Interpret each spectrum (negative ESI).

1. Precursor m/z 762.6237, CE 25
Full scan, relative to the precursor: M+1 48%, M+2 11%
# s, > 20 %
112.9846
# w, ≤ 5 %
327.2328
The ion is C44H85NNaO7-. Another ion of the same compound would help confirm this. (p = 0.98). Observed at 14.4 min.
Peak assignments: m/z 112.9846 C2H2NaO4-

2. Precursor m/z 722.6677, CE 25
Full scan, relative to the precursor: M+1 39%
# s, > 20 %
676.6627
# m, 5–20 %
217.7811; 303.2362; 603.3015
The ion is C45H88NO5-. (p = 0.97). Observed at 14.6 min.
Peak assignments: m/z 676.6627 C44H86NO3-

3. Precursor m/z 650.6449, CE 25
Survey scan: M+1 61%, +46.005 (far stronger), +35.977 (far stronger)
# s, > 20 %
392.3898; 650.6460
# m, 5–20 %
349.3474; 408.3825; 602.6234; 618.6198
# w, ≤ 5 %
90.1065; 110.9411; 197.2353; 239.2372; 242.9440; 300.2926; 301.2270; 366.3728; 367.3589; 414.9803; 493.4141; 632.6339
The ion is C42H84NO3-. Likely class: Sphingolipids. (p = 1.00). Observed at 14.7 min.
Peak assignments: m/z 239.2372 C16H31O- | m/z 349.3474 C24H45O- | m/z 366.3728 C24H48NO- | m/z 367.3589 C24H47O2- | m/z 392.3898 C26H50NO- | m/z 602.6234 C41H80NO- | m/z 618.6198 C41H80NO2- | m/z 632.6339 C42H82NO2- | m/z 650.6460 C42H84NO3- precursor

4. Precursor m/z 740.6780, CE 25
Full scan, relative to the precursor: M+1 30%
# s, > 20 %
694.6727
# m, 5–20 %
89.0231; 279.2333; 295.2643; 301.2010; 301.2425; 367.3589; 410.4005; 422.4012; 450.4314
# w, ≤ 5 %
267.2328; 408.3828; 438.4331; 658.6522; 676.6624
The ion is C45H90NO6-. Likely class: Sphingolipids. (p = 1.00). Observed at 14.7 min.
Peak assignments: m/z 279.2333 C18H31O2- | m/z 295.2643 C19H35O2- | m/z 301.2010 C16H29O5- | m/z 367.3589 C24H47O2- | m/z 410.4005 C26H52NO2- | m/z 422.4012 C27H52NO2- | m/z 450.4314 C29H56NO2- | m/z 658.6522 C44H84NO2- | m/z 694.6727 C44H88NO4-

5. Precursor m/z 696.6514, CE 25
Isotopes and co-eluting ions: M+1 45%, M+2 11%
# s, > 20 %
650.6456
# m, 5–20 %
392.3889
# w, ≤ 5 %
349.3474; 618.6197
The ion is C43H86NO5-. Likely class: Sphingolipids. (p = 1.00). Observed at 14.7 min.
Peak assignments: m/z 392.3889 C26H50NO- | m/z 618.6197 C41H80NO2- | m/z 650.6456 C42H84NO3-

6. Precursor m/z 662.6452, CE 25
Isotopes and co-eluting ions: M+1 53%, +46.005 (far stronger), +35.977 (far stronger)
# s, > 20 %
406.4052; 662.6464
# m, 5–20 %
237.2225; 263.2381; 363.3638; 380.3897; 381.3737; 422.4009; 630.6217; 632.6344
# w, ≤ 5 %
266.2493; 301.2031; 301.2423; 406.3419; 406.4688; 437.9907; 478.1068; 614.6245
The ion is C43H84NO3-. (p = 1.00). Observed at 14.8 min.
Peak assignments: m/z 237.2225 C16H29O- | m/z 263.2381 C18H31O- | m/z 266.2493 C17H32NO- | m/z 363.3638 C25H47O- | m/z 380.3897 C25H50NO- | m/z 381.3737 C25H49O2- | m/z 406.4052 C27H52NO- | m/z 422.4009 C27H52NO2- | m/z 614.6245 C42H80NO- | m/z 632.6344 C42H82NO2- | m/z 662.6464 C43H84NO3- precursor

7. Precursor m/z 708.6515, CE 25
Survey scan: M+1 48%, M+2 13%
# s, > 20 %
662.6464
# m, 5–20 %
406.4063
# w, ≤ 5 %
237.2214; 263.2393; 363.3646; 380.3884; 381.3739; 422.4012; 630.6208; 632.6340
The ion is C44H86NO5-. Likely class: Sphingolipids. (p = 1.00). Observed at 14.8 min.
Peak assignments: m/z 632.6340 C42H82NO2- | m/z 662.6464 C43H84NO3-

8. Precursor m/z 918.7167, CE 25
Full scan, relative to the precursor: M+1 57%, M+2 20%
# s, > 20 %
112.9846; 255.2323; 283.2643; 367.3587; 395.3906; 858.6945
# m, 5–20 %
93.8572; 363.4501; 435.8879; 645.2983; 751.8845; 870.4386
phosphatidylcholine; PC 42:0; C50H100NO8P; [M+HCOO]-. Observed at 14.8 min.
Peak assignments: m/z 255.2323 C16H31O2- | m/z 283.2643 C18H35O2- | m/z 367.3587 C24H47O2- | m/z 858.6945 C49H97NO8P-

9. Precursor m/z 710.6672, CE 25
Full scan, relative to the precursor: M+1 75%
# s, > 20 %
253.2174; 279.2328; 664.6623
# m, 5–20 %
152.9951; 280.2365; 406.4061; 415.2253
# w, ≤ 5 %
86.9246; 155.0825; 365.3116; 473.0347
The ion is C44H88NO5-. (p = 1.00). Observed at 15.1 min.
Peak assignments: m/z 253.2174 C16H29O2- | m/z 279.2328 C18H31O2- | m/z 406.4061 C27H52NO- | m/z 664.6623 C43H86NO3-

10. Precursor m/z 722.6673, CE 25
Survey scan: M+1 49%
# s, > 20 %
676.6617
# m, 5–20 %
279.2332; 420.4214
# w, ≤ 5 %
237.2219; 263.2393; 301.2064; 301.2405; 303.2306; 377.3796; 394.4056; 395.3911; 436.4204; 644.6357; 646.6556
The ion is C45H88NO5-. Likely class: Sphingolipids. (p = 1.00). Observed at 15.2 min.
Peak assignments: m/z 279.2332 C18H31O2- | m/z 420.4214 C28H54NO- | m/z 676.6617 C44H86NO3-

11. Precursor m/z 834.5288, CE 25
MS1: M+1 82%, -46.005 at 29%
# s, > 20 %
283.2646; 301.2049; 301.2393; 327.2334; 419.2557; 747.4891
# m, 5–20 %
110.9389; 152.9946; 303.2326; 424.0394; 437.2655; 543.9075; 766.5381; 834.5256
The ion is C46H77NO10P-. (p = 1.00). Observed at 15.3 min.
Peak assignments: m/z 283.2646 C18H35O2- | m/z 301.2049 C19H27NO2-• | m/z 303.2326 C20H31O2- | m/z 327.2334 C22H31O2- | m/z 419.2557 C21H40O6P- | m/z 834.5256 C46H77NO10P- precursor

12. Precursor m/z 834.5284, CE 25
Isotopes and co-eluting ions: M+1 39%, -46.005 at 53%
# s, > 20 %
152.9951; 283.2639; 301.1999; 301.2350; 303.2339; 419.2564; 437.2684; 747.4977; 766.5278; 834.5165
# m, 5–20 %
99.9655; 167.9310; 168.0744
The ion is C46H77NO10P-. Likely class: Glycerophospholipids. (p = 1.00). Observed at 15.8 min.
Peak assignments: m/z 152.9951 C3H6O5P- | m/z 283.2639 C18H35O2- | m/z 419.2564 C21H40O6P- | m/z 437.2684 C28H37O4- | m/z 747.4977 C43H72O8P-

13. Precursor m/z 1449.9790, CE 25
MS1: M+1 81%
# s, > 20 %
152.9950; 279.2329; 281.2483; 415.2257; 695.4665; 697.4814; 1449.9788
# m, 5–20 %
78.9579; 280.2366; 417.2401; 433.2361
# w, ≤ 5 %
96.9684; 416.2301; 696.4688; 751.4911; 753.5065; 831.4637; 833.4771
No confident match or formula. Observed at 15.8 min.

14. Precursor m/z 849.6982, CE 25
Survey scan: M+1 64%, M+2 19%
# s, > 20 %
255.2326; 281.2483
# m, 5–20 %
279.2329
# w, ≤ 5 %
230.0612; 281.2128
Best ion formula, uncertain: C55H93O6-. Observed at 16.0 min.
Peak assignments: m/z 255.2326 C16H31O2- | m/z 279.2329 C18H31O2- | m/z 281.2483 C18H33O2-

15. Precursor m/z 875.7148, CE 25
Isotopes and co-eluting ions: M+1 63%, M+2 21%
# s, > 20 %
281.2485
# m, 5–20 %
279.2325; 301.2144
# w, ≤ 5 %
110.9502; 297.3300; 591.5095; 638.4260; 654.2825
Best ion formula, uncertain: C57H95O6-. Observed at 16.0 min.
Peak assignments: m/z 279.2325 C18H31O2- | m/z 281.2485 C18H33O2-

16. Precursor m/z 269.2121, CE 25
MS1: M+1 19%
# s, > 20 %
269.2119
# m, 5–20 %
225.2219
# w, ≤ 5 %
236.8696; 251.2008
The ion is C16H29O3-. (p = 0.97). Observed at 16.2 min.
Peak assignments: m/z 225.2219 C15H29O- | m/z 251.2008 C16H27O2- | m/z 269.2119 C16H29O3- precursor

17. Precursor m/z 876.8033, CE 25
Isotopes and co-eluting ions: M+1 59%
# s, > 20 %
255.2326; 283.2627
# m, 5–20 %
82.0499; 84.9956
The ion is C55H106NO6-. Likely class: Fatty Acyls. (p = 0.91). Observed at 16.5 min.
Peak assignments: m/z 255.2326 C16H31O2-

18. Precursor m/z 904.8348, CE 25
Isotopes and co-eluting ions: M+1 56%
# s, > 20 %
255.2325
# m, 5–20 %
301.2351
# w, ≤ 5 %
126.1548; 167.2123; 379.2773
The ion is C57H110NO6-. (p = 0.91). Observed at 16.8 min.
Peak assignments: m/z 255.2325 C16H31O2-

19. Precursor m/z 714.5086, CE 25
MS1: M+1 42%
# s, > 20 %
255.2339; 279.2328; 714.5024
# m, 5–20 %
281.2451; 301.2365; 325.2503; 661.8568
C39H73NO8P-; most likely C39H74NO8P as [M-H]-. No structure assigned. Likely class: Glycerophospholipids. (p = 0.96). Observed at 17.1 min.
Peak assignments: m/z 279.2328 C18H31O2- | m/z 325.2503 C16H38O4P- | m/z 714.5024 C39H73NO8P- precursor

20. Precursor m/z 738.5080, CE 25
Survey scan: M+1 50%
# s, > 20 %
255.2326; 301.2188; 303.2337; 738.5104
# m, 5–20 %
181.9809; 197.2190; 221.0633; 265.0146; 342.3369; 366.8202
C41H73NO8P-; most likely C41H74NO8P as [M-H]-. No structure assigned. Likely class: Glycerophospholipids. (p = 0.91). Observed at 19.0 min.
Peak assignments: m/z 255.2326 C16H31O2- | m/z 303.2337 C20H31O2- | m/z 342.3369 C21H44NO2- | m/z 738.5104 C41H73NO8P- precursor

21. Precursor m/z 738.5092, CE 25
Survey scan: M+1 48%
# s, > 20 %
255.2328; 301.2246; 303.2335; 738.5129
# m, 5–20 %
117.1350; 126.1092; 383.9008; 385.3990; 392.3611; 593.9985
C41H73NO8P-; most likely C41H74NO8P as [M-H]-. No structure assigned. (p = 0.95). Observed at 19.8 min.
Peak assignments: m/z 255.2328 C16H31O2- | m/z 303.2335 C20H31O2- | m/z 738.5129 C41H73NO8P- precursor

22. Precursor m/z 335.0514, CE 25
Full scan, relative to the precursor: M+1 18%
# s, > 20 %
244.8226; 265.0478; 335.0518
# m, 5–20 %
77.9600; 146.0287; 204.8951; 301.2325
C15H10F6O2, seen as [M-H]-; assigned to Bisphenol AF, Oc1ccc(C(c2ccc(O)cc2)(C(F)(F)F)C(F)(F)F)cc1. Likely class: Benzene and substituted derivatives. (p = 0.92). Observed at 20.2 min.
Peak assignments: m/z 265.0478 C14H8F3O2- | m/z 335.0518 C15H9F6O2- precursor
Ranked candidates for C15H10F6O2 [M-H]-: Bisphenol AF, Oc1ccc(C(c2ccc(O)cc2)(C(F)(F)F)C(F)(F)F)cc1, p=92% | none of these, p=8%

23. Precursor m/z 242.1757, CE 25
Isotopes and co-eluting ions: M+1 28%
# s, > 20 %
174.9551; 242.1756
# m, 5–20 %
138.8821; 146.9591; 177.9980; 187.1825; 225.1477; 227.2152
Unknown. Observed at 20.6 min.

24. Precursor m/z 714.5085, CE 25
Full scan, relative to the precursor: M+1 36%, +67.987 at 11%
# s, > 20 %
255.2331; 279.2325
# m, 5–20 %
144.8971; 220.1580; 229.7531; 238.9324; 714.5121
C39H73NO8P-; most likely C39H74NO8P as [M-H]-. No structure assigned. Likely class: Glycerophospholipids. (p = 0.96). Observed at 21.1 min.
Peak assignments: m/z 255.2331 C16H31O2- | m/z 279.2325 C18H31O2- | m/z 714.5121 C39H73NO8P- precursor

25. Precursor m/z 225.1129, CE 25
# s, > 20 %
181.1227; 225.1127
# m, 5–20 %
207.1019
C12H17O4-; most likely C12H18O4 as [M-H]-. No structure assigned. (p = 0.99). Observed at 21.5 min.
Peak assignments: m/z 181.1227 C11H17O2- | m/z 207.1019 C12H15O3- | m/z 225.1127 C12H17O4- precursor

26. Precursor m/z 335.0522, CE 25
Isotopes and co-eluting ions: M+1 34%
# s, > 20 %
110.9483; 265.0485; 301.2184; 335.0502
[M-H]- of C15H10F6O2: Bisphenol AF, Oc1ccc(C(c2ccc(O)cc2)(C(F)(F)F)C(F)(F)F)cc1, or an isomer much like it. (p = 0.90). Observed at 21.9 min.
Peak assignments: m/z 265.0485 C14H8F3O2- | m/z 335.0502 C15H9F6O2- precursor
Ranked candidates for C15H10F6O2 [M-H]-: Bisphenol AF, Oc1ccc(C(c2ccc(O)cc2)(C(F)(F)F)C(F)(F)F)cc1, p=43% | none of these, p=57%

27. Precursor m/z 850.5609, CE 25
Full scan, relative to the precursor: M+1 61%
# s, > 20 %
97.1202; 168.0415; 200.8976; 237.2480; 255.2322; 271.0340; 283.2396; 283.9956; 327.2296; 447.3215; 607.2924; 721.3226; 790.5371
C47H81NO10P-; most likely C45H78NO8P as [M+CH3COO]-. No structure assigned. Likely class: Glycerophospholipids. (p = 1.00). Observed at 22.2 min.
Peak assignments: m/z 255.2322 C16H31O2- | m/z 283.9956 C10H7NO7P- | m/z 327.2296 C15H36O5P- | m/z 607.2924 C31H46NO9P-• | m/z 790.5371 C45H77NO8P-

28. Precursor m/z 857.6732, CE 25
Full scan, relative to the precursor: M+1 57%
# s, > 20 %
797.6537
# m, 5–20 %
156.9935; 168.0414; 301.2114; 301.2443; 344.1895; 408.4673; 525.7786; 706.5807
Lipid SM 42:2;O2 (C47H93N2O6P, [M+HCOO]-); chains and positions are not fixed. (p = 0.94). Observed at 22.8 min.
Peak assignments: m/z 797.6537 C46H90N2O6P-

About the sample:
MS platform: Thermo Q Exactive Plus Orbitrap
Method: negative mode, reversed phase C18
Run type: pooled QC
Sample: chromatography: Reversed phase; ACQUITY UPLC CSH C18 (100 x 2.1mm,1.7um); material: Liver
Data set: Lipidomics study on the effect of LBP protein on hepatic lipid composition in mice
